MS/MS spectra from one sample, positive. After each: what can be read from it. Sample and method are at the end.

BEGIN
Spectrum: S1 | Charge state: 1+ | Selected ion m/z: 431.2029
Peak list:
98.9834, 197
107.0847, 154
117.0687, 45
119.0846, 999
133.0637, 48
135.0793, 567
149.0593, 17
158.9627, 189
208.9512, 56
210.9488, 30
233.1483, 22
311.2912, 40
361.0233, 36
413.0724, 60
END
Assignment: Ion formula C24H31O7+; adduct and structure open. Estimated probability 0.98. Retention 7.8 min.
Assigned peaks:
107.0847 C8H11+
117.0687 C9H9+
119.0846 C9H11+
133.0637 C9H9O+
135.0793 C9H11O+

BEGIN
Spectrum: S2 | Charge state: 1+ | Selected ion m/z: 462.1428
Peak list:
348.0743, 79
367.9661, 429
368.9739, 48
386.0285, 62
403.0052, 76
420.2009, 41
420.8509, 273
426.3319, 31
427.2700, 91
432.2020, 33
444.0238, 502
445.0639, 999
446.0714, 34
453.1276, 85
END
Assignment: Unassigned. Retention 5.7 min.

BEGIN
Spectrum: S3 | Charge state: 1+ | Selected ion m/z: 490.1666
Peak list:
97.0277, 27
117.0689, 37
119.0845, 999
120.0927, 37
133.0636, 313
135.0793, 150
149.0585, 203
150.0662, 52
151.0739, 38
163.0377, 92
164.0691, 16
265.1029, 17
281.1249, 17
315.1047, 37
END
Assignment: Precursor ion composition C24H28NO10+; no structure assigned. Retention 8.6 min.
Assigned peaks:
119.0845 C9H11+
133.0636 C9H9O+
135.0793 C9H11O+
149.0585 C9H9O2+
163.0377 C9H7O3+

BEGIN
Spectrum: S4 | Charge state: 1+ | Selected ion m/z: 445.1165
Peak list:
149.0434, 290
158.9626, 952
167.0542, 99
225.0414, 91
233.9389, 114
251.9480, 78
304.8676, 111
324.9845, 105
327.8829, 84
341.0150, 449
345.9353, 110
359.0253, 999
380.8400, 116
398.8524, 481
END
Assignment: Not annotated. Retention 5.6 min.

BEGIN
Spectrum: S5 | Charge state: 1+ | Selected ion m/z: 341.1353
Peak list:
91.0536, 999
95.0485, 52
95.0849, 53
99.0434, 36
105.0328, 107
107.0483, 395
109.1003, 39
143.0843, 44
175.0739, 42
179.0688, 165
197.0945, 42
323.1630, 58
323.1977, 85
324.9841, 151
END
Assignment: C20H21O5+; most likely C20H20O5 as [M+H]+. No structure assigned. Estimated probability 0.98. Retention 10.3 min.
Assigned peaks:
91.0536 C7H7+
95.0485 C6H7O+
95.0849 C7H11+
105.0328 C7H5O+
107.0483 C7H7O+
143.0843 C11H11+ (C9H10O5 lost)
175.0739 C11H11O2+ (C9H10O3 lost)
179.0688 C10H11O3+ (C10H10O2 lost)
197.0945 C14H13O+ (C6H8O4 lost)

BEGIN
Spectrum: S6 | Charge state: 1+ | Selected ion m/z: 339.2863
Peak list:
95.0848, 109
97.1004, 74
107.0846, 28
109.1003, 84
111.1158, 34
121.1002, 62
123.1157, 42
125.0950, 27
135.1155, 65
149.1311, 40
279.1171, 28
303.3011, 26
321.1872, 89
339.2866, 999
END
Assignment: Ion formula C21H39O3+; adduct and structure open. Estimated probability 0.99. Retention 0.5 min.
Assigned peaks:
95.0848 C7H11+
97.1004 C7H13+
107.0846 C8H11+
109.1003 C8H13+
111.1158 C8H15+
121.1002 C9H13+
123.1157 C9H15+
125.0950 C8H13O+
135.1155 C10H15+
149.1311 C11H17+ (C10H22O3 lost)
339.2866 C21H39O3+ precursor

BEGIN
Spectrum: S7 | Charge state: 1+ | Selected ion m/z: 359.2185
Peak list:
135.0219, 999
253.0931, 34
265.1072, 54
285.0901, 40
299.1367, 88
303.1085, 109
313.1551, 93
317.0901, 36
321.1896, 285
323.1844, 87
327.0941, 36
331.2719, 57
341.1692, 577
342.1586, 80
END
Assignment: Ion formula C22H31O4+; adduct and structure open. Estimated probability 0.96. Retention 12.0 min.

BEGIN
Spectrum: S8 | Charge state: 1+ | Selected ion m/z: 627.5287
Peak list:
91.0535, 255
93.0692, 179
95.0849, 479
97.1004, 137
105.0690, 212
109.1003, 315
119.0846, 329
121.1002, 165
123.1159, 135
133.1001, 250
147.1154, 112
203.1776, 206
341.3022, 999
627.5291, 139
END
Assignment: C41H71O4+; most likely C41H72O5 as [M+H-H2O]+. No structure assigned. Likely class: Glycerolipids. Estimated probability 0.95. Retention 11.1 min.
Assigned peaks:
91.0535 C7H7+
93.0692 C7H9+
95.0849 C7H11+
97.1004 C7H13+
105.0690 C8H9+
109.1003 C8H13+
119.0846 C9H11+
121.1002 C9H13+
123.1159 C9H15+
133.1001 C10H13+
147.1154 C11H15+
203.1776 C15H23+
341.3022 C21H41O3+
627.5291 C41H71O4+ precursor

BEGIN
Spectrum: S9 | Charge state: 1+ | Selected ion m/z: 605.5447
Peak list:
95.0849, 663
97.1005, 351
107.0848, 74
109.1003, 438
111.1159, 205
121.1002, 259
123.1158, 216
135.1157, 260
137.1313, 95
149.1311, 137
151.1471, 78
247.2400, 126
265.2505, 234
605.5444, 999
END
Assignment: C39H73O4+; most likely C39H74O5 as [M+H-H2O]+. No structure assigned. Likely class: Glycerolipids. Estimated probability 0.95. Retention 9.9 min.
Assigned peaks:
95.0849 C7H11+
97.1005 C7H13+
107.0848 C8H11+
109.1003 C8H13+
111.1159 C8H15+
121.1002 C9H13+
123.1158 C9H15+
135.1157 C10H15+
137.1313 C10H17+
149.1311 C11H17+
151.1471 C11H19+
247.2400 C18H31+
265.2505 C18H33O+
605.5444 C39H73O4+ precursor

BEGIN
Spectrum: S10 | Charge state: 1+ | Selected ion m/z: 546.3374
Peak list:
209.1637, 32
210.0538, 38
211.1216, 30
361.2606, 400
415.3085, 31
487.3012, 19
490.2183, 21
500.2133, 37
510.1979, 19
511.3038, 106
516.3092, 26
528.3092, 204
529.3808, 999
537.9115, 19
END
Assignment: Unknown. Retention 11.0 min.

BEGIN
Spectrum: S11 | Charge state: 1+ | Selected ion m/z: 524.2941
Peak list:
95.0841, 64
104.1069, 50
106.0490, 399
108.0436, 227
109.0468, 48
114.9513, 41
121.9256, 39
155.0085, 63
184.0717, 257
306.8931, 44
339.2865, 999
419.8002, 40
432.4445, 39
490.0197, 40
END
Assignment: Lipid LPS 18:1 (C24H46NO9P, [M+H]+); chains and positions are not fixed. Estimated probability 0.95. Retention 0.9 min.
Assigned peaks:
95.0841 C7H11+
104.1069 C5H14NO+
106.0490 C3H8NO3+
108.0436 C6H6NO+
155.0085 C3H8O5P+
184.0717 C5H15NO4P+
339.2865 C21H39O3+ (C3H8NO6P lost)

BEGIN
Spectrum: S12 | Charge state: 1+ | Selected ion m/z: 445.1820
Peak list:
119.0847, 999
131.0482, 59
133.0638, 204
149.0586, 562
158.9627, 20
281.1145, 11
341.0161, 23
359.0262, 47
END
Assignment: Ion formula C24H29O8+; adduct and structure open. Estimated probability 0.99. Retention 7.6 min.
Assigned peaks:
119.0847 C9H11+
131.0482 C9H7O+
133.0638 C9H9O+
149.0586 C9H9O2+

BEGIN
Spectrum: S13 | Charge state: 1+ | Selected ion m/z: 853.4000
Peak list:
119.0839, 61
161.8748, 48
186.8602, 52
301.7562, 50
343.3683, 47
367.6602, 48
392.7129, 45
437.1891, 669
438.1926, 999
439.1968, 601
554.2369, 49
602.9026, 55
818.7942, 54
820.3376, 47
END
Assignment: Unassigned. Retention 10.7 min.

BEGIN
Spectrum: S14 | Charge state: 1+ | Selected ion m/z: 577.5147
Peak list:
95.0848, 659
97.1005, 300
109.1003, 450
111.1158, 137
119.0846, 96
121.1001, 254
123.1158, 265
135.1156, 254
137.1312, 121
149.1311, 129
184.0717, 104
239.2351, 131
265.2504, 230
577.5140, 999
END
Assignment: Ion formula C37H69O4+; adduct and structure open. Estimated probability 1.00. Retention 9.3 min.
Assigned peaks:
95.0848 C7H11+
97.1005 C7H13+
109.1003 C8H13+
111.1158 C8H15+
119.0846 C9H11+
121.1001 C9H13+
123.1158 C9H15+
135.1156 C10H15+
137.1312 C10H17+
149.1311 C11H17+
184.0717 C9H12O4+•
239.2351 C16H31O+
265.2504 C18H33O+
577.5140 C37H69O4+ precursor

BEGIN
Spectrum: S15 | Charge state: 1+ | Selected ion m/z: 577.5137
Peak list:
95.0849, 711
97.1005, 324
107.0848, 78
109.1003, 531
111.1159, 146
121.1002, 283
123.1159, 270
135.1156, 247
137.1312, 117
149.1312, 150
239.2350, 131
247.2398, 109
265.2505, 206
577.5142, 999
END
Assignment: Ion formula C37H69O4+; adduct and structure open. Likely class: Glycerolipids. Estimated probability 1.00. Retention 10.3 min.
Assigned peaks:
95.0849 C7H11+
97.1005 C7H13+
107.0848 C8H11+
109.1003 C8H13+
111.1159 C8H15+
121.1002 C9H13+
123.1159 C9H15+
135.1156 C10H15+
137.1312 C10H17+
149.1312 C11H17+
239.2350 C16H31O+
247.2398 C18H31+
265.2505 C18H33O+
577.5142 C37H69O4+ precursor

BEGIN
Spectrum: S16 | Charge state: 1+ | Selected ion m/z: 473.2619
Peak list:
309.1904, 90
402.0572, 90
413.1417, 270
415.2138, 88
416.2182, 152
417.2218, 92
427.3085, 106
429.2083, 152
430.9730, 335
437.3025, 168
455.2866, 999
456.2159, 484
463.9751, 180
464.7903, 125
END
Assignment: Unknown. Retention 0.8 min.

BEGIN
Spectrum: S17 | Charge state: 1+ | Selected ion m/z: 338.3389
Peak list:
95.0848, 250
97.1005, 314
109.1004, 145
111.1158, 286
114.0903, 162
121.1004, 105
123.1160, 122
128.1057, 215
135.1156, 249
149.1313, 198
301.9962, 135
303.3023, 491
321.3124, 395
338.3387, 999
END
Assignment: C22H44NO+; most likely C22H43NO as [M+H]+. No structure assigned. Likely class: Fatty Acyls. Estimated probability 0.95. Retention 1.7 min.
Assigned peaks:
95.0848 C7H11+
97.1005 C7H13+
109.1004 C8H13+
111.1158 C8H15+
114.0903 C6H12NO+
121.1004 C9H13+
123.1160 C9H15+
128.1057 C7H14NO+
135.1156 C10H15+
149.1313 C11H17+ (C11H27NO lost)
303.3023 C22H39+ (H2O + NH3 lost)
321.3124 C22H41O+ (NH3 lost)
338.3387 C22H44NO+ precursor

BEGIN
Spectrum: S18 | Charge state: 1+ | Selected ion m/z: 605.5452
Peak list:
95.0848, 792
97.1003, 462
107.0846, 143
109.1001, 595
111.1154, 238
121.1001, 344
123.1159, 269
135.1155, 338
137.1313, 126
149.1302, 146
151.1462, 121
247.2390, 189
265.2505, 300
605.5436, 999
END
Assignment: C39H73O4+; most likely C39H74O5 as [M+H-H2O]+. No structure assigned. Estimated probability 0.92. Retention 0.7 min.
Assigned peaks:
95.0848 C7H11+
97.1003 C7H13+
107.0846 C8H11+
109.1001 C8H13+
111.1154 C8H15+
121.1001 C9H13+
123.1159 C9H15+
135.1155 C10H15+
137.1313 C10H17+
151.1462 C11H19+
265.2505 C18H33O+
605.5436 C39H73O4+ precursor

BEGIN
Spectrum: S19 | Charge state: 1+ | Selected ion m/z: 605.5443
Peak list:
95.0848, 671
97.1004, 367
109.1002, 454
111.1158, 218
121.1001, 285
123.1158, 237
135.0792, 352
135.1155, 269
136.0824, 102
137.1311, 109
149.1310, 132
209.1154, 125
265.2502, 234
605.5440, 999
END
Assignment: Ion formula C39H73O4+; adduct and structure open. Estimated probability 0.90. Retention 11.2 min.
Assigned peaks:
95.0848 C7H11+
97.1004 C7H13+
109.1002 C8H13+
111.1158 C8H15+
121.1001 C9H13+
123.1158 C9H15+
135.0792 C9H11O+
135.1155 C10H15+
137.1311 C10H17+
149.1310 C11H17+
209.1154 C12H17O3+
265.2502 C18H33O+
605.5440 C39H73O4+ precursor

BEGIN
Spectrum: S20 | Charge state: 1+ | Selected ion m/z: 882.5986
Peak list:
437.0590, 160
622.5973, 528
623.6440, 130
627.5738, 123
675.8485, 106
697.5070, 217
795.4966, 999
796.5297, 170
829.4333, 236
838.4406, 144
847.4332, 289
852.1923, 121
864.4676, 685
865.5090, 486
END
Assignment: Unknown. Retention 11.5 min.

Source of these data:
Organism or sample type: Homo sapiens
MS platform: LTQ Orbitrap Velos
Study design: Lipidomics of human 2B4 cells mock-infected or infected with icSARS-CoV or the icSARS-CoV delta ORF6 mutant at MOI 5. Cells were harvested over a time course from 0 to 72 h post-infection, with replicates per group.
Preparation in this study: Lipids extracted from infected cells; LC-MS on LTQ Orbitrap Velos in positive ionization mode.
Material: cells
Treatment: icSARS-CoV delta ORF6 mutant infection
Time: 72 h post-infection
Method: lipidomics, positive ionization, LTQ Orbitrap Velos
Strain: 2B4
Dose: MOI 5
Title: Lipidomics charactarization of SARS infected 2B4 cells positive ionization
